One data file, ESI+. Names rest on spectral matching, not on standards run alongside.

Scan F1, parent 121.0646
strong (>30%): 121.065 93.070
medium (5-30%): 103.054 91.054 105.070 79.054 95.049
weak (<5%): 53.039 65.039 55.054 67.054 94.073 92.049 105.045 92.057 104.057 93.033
The ion is C8H9O+. Retention 5 s.
Fragment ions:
- 121.065 = C8H9O+ (precursor)
- 103.054 = C8H7+ (loss of H2O)
- 95.049 = C6H7O+ (loss of C2H2)
- 93.070 = C7H9+ (loss of CO)
- 91.054 = C7H7+ (loss of CH2O)
- 79.054 = C6H7+ (loss of C2H2O)
- 67.054 = C5H7+ (loss of C3H2O)
- 65.039 = C5H5+ (loss of C3H4O)
- 55.054 = C4H7+ (loss of C4H2O)
- 53.039 = C4H5+ (loss of C4H4O)

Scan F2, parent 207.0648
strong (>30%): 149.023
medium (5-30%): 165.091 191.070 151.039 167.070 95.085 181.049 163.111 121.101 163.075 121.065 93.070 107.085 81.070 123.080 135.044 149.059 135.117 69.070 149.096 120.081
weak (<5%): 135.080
The ion is C11H11O4+. Retention 11 s.
Fragment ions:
- 181.049 = C9H9O4+ (loss of C2H2)
- 163.075 = C10H11O2+ (loss of CO2)
- 151.039 = C8H7O3+ (loss of C3H4O)
- 149.059 = C9H9O2+ (loss of C2H2O2)
- 149.023 = C8H5O3+ (loss of C3H6O)
- 135.080 = C9H11O+ (loss of C2O3)
- 135.044 = C8H7O2+ (loss of C3H4O2)
- 123.080 = C8H11O+ (loss of C3O3)
- 121.065 = C8H9O+ (loss of C3H2O3)
- 107.085 = C8H11+ (loss of C3O4)
- 93.070 = C7H9+
Chance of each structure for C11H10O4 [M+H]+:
- 21% 2-prop-2-enoxycarbonylbenzoic acid, C=CCOC(=O)c1ccccc1C(=O)O
- 7% 4,5-dihydro-3H-2,6-benzodioxonine-1,7-dione, O=C1OCCCOC(=O)c2ccccc21
- 72% other

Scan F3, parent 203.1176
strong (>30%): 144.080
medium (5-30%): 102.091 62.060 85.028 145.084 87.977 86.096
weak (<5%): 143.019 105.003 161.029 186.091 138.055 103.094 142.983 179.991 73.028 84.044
C12H15N2O+; most likely C12H14N2O as [M+H]+. No structure assigned. Retention 15 s.
Fragment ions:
- 144.080 = C10H10N+ (loss of C2H5NO)
- 62.060 = C2H8NO+
Chance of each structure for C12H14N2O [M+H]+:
- 43% N-Acetyltryptamine, CC(=O)NCCc1c[nH]c2ccccc12
- 57% other

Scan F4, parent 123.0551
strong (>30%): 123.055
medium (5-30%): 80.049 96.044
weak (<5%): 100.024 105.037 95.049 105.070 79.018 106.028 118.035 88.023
The ion is C6H7N2O+. Retention 16 s.
Fragment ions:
- 123.055 = C6H7N2O+ (precursor)
- 106.028 = C6H4NO+ (loss of NH3)
- 96.044 = C5H6NO+ (loss of HCN)
- 80.049 = C5H6N+ (loss of HNCO)
- 79.018 = C5H3O+ (loss of CH4N2)

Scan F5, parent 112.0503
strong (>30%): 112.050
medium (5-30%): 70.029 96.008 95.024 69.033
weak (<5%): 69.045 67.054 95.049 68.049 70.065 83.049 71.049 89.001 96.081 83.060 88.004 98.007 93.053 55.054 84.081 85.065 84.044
C4H6N3O+; most likely C4H5N3O as [M+H]+. No structure assigned. Retention 17 s.
Fragment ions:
- 112.050 = C4H6N3O+ (precursor)
- 95.024 = C4H3N2O+ (loss of NH3)
- 70.029 = C3H4NO+ (loss of CH2N2)
- 69.045 = C3H5N2+ (loss of HNCO)
Chance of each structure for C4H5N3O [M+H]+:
- 35% Isocytosine, Nc1nc(=O)cc[nH]1
- 13% Cytosine, N=c1ccnc(O)[nH]1
- 7% 1,3-dihydro-1,3,5-triazepin-2-one, O=C1NC=CN=CN1
- 45% other

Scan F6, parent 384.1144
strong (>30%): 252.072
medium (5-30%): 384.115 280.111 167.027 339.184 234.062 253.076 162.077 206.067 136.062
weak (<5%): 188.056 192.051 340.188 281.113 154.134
Formula C14H17N5O8, ion [M+H]+. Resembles S-N6-succinyladenosine (O=C(O)CC(Nc1ncnc2c1ncn2C1OC(CO)C(O)C1O)C(=O)O) but not peak for peak; possibly an isomer. Retention 34 s.
Fragment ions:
- 384.115 = C14H18N5O8+ (precursor)
- 252.072 = C9H10N5O4+
- 234.062 = C9H8N5O3+
- 206.067 = C8H8N5O2+
- 192.051 = C7H6N5O2+
- 188.056 = C8H6N5O+
- 162.077 = C7H8N5+
- 136.062 = C5H6N5+

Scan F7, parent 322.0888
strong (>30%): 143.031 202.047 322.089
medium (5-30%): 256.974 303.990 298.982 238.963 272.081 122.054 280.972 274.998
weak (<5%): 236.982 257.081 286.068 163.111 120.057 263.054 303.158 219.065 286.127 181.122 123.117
C13H17NNaO7+; most likely C13H17NO7 as [M+Na]+. No structure assigned. Retention 97 s.
Fragment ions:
- 322.089 = C13H17NNaO7+ (precursor)
- 202.047 = C9H9NNaO3+
- 143.031 = C4H8NaO4+
Chance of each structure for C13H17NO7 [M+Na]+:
- 11% O=CC(Nc1ccc(C(=O)O)cc1)C(O)C(O)C(O)CO (in silico)
- 4% Nc1ccc(C(=O)OC(C=O)C(O)C(O)C(O)CO)cc1
- 3% O=C(O)c1ccccc1NC1OC(CO)C(O)C(O)C1O
- 82% other

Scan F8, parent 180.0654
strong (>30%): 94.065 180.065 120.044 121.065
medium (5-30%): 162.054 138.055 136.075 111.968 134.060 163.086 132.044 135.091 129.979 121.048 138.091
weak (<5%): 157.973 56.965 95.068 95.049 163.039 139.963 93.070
[M+H]+ of C9H9NO3. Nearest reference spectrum 4-Acetamidobenzoic acid, CC(=O)Nc1ccc(C(=O)O)cc1; the fit is partial, so an isomer is as likely. Retention 116 s.
Fragment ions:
- 180.065 = C9H10NO3+ (precursor)
- 162.054 = C9H8NO2+ (loss of H2O)
- 138.055 = C7H8NO2+ (loss of C2H2O)
- 136.075 = C8H10NO+ (loss of CO2)
- 134.060 = C8H8NO+ (loss of CH2O2)
- 120.044 = C7H6NO+ (loss of C2H4O2)
- 94.065 = C6H8N+ (loss of C3H2O3)

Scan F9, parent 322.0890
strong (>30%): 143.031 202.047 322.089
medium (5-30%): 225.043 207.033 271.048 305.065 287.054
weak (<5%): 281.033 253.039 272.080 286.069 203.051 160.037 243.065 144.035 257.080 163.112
C13H17NNaO7+; most likely C13H17NO7 as [M+Na]+. No structure assigned. Retention 139 s.
Fragment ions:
- 322.089 = C13H17NNaO7+ (precursor)
- 202.047 = C9H9NNaO3+
- 143.031 = C4H8NaO4+
Chance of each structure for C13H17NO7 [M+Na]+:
- 7% O=CC(Nc1ccc(C(=O)O)cc1)C(O)C(O)C(O)CO (in silico)
- 3% N-(4-carboxyphenyl)hexopyranosylamine, O=C(O)c1ccc(NC2OC(CO)C(O)C(O)C2O)cc1
- 90% other

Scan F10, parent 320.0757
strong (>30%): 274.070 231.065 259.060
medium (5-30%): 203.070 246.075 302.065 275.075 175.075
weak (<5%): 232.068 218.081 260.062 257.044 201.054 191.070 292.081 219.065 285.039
C15H14NO7+; most likely C15H13NO7 as [M+H]+. No structure assigned. Retention 143 s.
Fragment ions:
- 302.065 = C15H12NO6+ (loss of H2O)
- 274.070 = C14H12NO5+ (loss of CH2O2)
- 259.060 = C14H11O5+ (loss of CH3NO2)
- 257.044 = C14H9O5+ (loss of CH5NO2)
- 246.075 = C13H12NO4+ (loss of C2H2O3)
- 231.065 = C13H11O4+ (loss of C2H3NO3)
- 218.081 = C12H12NO3+
- 203.070 = C12H11O3+
- 175.075 = C11H11O2+

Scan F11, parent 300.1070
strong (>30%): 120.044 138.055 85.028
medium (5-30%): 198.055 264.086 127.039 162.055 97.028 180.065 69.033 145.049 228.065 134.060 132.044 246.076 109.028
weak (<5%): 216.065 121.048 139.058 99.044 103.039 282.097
C13H18NO7+; most likely C13H17NO7 as [M+H]+. No structure assigned. Retention 145 s.
Fragment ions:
- 264.086 = C13H14NO5+ (loss of 2 H2O)
- 246.076 = C13H12NO4+ (loss of 3 H2O)
- 228.065 = C13H10NO3+ (loss of H8O4)
- 216.065 = C12H10NO3+ (loss of CH8O4)
- 198.055 = C12H8NO2+
- 180.065 = C9H10NO3+
- 162.055 = C9H8NO2+
- 145.049 = C6H9O4+
- 138.055 = C7H8NO2+
- 134.060 = C8H8NO+
- 132.044 = C8H6NO+
- 127.039 = C6H7O3+
- 120.044 = C7H6NO+
- 109.028 = C6H5O2+
- 97.028 = C5H5O2+
- 85.028 = C4H5O2+
- 69.033 = C4H5O+
Chance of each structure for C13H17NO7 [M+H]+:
- 36% O=C(O)c1ccccc1NC1OC(CO)C(O)C(O)C1O
- 5% anthraniloyl-O-glucose, Nc1ccccc1C(=O)OC1OC(CO)C(O)C(O)C1O
- 59% other

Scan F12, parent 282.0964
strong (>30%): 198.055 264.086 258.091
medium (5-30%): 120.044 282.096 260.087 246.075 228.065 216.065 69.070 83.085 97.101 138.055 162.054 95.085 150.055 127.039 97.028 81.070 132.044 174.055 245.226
The ion is C13H16NO6+. Retention 153 s.
Fragment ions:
- 282.096 = C13H16NO6+ (precursor)
- 264.086 = C13H14NO5+ (loss of H2O)
- 246.075 = C13H12NO4+ (loss of 2 H2O)
- 228.065 = C13H10NO3+ (loss of 3 H2O)
- 216.065 = C12H10NO3+ (loss of CH6O3)
- 198.055 = C12H8NO2+ (loss of CH8O4)
- 174.055 = C10H8NO2+
- 162.054 = C9H8NO2+
- 150.055 = C8H8NO2+
- 138.055 = C7H8NO2+
- 132.044 = C8H6NO+
- 127.039 = C6H7O3+
- 120.044 = C7H6NO+
- 97.101 = C7H13+
- 97.028 = C5H5O2+
- 95.085 = C7H11+
- 83.085 = C6H11+
- 81.070 = C6H9+
- 69.070 = C5H9+

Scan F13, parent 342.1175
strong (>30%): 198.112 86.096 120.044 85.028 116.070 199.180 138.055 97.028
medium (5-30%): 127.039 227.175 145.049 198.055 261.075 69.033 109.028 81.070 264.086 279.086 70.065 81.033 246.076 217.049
C15H20NO8+; most likely C15H19NO8 as [M+H]+. No structure assigned. Retention 156 s.
Fragment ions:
- 279.086 = C14H15O6+ (loss of CH5NO2)
- 264.086 = C13H14NO5+ (loss of C2H6O3)
- 261.075 = C14H13O5+ (loss of CH7NO3)
- 246.076 = C13H12NO4+ (loss of C2H8O4)
- 217.049 = C12H9O4+
- 198.112 = C10H16NO3+
- 198.055 = C12H8NO2+
- 145.049 = C6H9O4+
- 138.055 = C7H8NO2+
- 127.039 = C6H7O3+
- 120.044 = C7H6NO+
- 116.070 = C5H10NO2+
- 109.028 = C6H5O2+
- 97.028 = C5H5O2+
- 86.096 = C5H12N+
- 85.028 = C4H5O2+
- 81.070 = C6H9+
- 81.033 = C5H5O+
- 70.065 = C4H8N+
- 69.033 = C4H5O+

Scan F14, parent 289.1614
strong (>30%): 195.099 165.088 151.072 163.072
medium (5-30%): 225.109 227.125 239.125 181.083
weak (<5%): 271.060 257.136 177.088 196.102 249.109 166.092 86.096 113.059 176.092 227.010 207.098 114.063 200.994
C10H21N6O4+; most likely C10H20N6O4 as [M+H]+. No structure assigned. Likely class: Organooxygen compounds. Retention 160 s.
Fragment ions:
- 257.136 = C9H17N6O3+ (loss of CH4O)
- 239.125 = C9H15N6O2+ (loss of CH6O2)
- 227.125 = C8H15N6O2+ (loss of C2H6O2)
- 225.109 = C8H13N6O2+ (loss of C2H8O2)
- 195.099 = C7H11N6O+ (loss of C3H10O3)
- 177.088 = C7H9N6+
Chance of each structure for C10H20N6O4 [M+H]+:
- 50% COCN(CO)c1nc(N)nc(N(COC)COC)n1
- 13% COCNc1nc(NCOC)nc(N(CO)COC)n1
- 37% other

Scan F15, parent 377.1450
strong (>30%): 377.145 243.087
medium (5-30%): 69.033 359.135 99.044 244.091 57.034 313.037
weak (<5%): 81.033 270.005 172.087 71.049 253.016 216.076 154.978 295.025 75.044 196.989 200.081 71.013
[M+H]+, C17H20N4O6, Cc1cc2nc3c(=O)[nH]c(=O)nc-3n(CC(O)C(O)C(O)CO)c2cc1C, Riboflavin [level 2]. Retention 161 s.
Fragment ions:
- 377.145 = C17H21N4O6+ (precursor)
- 359.135 = C17H19N4O5+ (loss of H2O)
- 243.087 = C12H11N4O2+ from *n1c2nc(=O)[nH]c(=O)c-2nc2cc(C)c(C)cc21
- 216.076 = C11H10N3O2+
- 200.081 = C11H10N3O+
- 172.087 = C10H10N3+
- 99.044 = C5H7O2+
- 81.033 = C5H5O+
- 75.044 = C3H7O2+
- 71.049 = C4H7O+
- 71.013 = C3H3O2+
- 69.033 = C4H5O+
- 57.034 = C3H5O+

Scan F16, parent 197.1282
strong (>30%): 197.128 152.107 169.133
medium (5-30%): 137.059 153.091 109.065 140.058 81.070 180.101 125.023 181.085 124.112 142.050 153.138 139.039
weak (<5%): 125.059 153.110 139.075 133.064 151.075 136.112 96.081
The ion is C10H17N2O2+. Retention 169 s.
Fragment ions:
- 197.128 = C10H17N2O2+ (precursor)
- 180.101 = C10H14NO2+ (loss of NH3)
- 169.133 = C9H17N2O+ (loss of CO)
- 153.138 = C9H17N2+ (loss of CO2)
- 153.091 = C9H13O2+ (loss of CH4N2)
- 152.107 = C9H14NO+ (loss of CH3NO)
- 140.058 = C6H8N2O2+•
- 139.075 = C8H11O2+ (loss of C2H6N2)
- 137.059 = C8H9O2+ (loss of C2H8N2)
- 125.059 = C7H9O2+ (loss of C3H8N2)
- 124.112 = C8H14N+ (loss of C2H3NO2)
- 109.065 = C7H9O+ (loss of C3H8N2O)
- 81.070 = C6H9+

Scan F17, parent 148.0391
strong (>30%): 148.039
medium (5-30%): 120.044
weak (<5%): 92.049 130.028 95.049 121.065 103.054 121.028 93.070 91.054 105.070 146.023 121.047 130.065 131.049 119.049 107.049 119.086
The ion is C8H6NO2+. Retention 170 s.
Fragment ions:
- 148.039 = C8H6NO2+ (precursor)
- 121.028 = C7H5O2+ (loss of HCN)
- 120.044 = C7H6NO+ (loss of CO)
- 92.049 = C6H6N+ (loss of C2O2)
Chance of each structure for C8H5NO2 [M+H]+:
- 22% Isatin, O=C1C(O)=Nc2ccccc21
- 9% Phthalimide, O=C1N=C(O)c2ccccc21
- 69% other

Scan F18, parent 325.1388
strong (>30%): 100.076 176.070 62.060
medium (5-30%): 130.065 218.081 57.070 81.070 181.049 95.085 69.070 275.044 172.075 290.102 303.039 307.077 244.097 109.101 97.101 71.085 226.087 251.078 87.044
C15H21N2O6+; most likely C15H17NO6 as [M+NH4]+. No structure assigned. Retention 172 s.
Fragment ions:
- 290.102 = C15H16NO5+ (loss of H2O + NH3)
- 244.097 = C14H14NO3+ (loss of CH7NO3)
- 218.081 = C12H12NO3+
- 181.049 = C9H9O4+
- 176.070 = C10H10NO2+
- 172.075 = C11H10NO+
- 130.065 = C9H8N+
- 109.101 = C8H13+
- 100.076 = C5H10NO+
- 97.101 = C7H13+
- 95.085 = C7H11+
- 87.044 = C4H7O2+
- 81.070 = C6H9+
- 71.085 = C5H11+
- 69.070 = C5H9+
- 62.060 = C2H8NO+
- 57.070 = C4H9+
Chance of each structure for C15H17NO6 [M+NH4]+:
- 11% O=C(O)Cc1cn(C2OC(CO)C(O)C2O)c2ccccc12 (in silico)
- 4% O=C(O)Cc1cn(C2OCC(O)C(O)C2O)c2ccccc12 (in silico)
- 85% other

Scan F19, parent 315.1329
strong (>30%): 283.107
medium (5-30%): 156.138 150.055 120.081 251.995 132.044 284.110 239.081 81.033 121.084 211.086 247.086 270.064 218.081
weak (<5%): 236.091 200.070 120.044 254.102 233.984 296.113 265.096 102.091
Tentative composition C17H19N2O4+. Retention 189 s.
Fragment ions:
- 283.107 = C16H15N2O3+ (loss of CH4O)
- 247.086 = C16H11N2O+ (loss of CH8O3)
- 239.081 = C14H11N2O2+ (loss of C3H8O2)
- 236.091 = C12H14NO4+ (loss of C5H5N)
- 218.081 = C12H12NO3+ (loss of C5H7NO)
- 211.086 = C13H11N2O+
- 200.070 = C12H10NO2+
- 150.055 = C8H8NO2+
- 132.044 = C8H6NO+
- 120.081 = C8H10N+
- 120.044 = C7H6NO+
- 81.033 = C5H5O+

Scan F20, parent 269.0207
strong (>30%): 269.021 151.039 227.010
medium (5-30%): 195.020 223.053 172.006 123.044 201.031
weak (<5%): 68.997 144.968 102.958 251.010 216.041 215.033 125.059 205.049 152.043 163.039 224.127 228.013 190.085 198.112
C12H10ClO5+; most likely C12H9ClO5 as [M+H]+. No structure assigned. Retention 192 s.
Fragment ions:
- 269.021 = C12H10ClO5+ (precursor)
- 251.010 = C12H8ClO4+ (loss of H2O)
- 227.010 = C10H8ClO4+ (loss of C2H2O)
- 215.033 = C12H7O4+ (loss of H3ClO)
- 205.049 = C11H9O4+ (loss of CHClO)
- 195.020 = C10H8ClO2+ (loss of C2H2O3)
- 151.039 = C8H7O3+
- 144.968 = C5H2ClO3+
- 123.044 = C7H7O2+
- 102.958 = C3ClO2+
- 68.997 = C3HO2+

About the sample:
Organism: Alternaria
Instrument: Q Exactive
This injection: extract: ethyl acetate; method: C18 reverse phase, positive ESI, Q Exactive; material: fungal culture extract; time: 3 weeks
Title: Chemical and Genetic Fungal Diversity
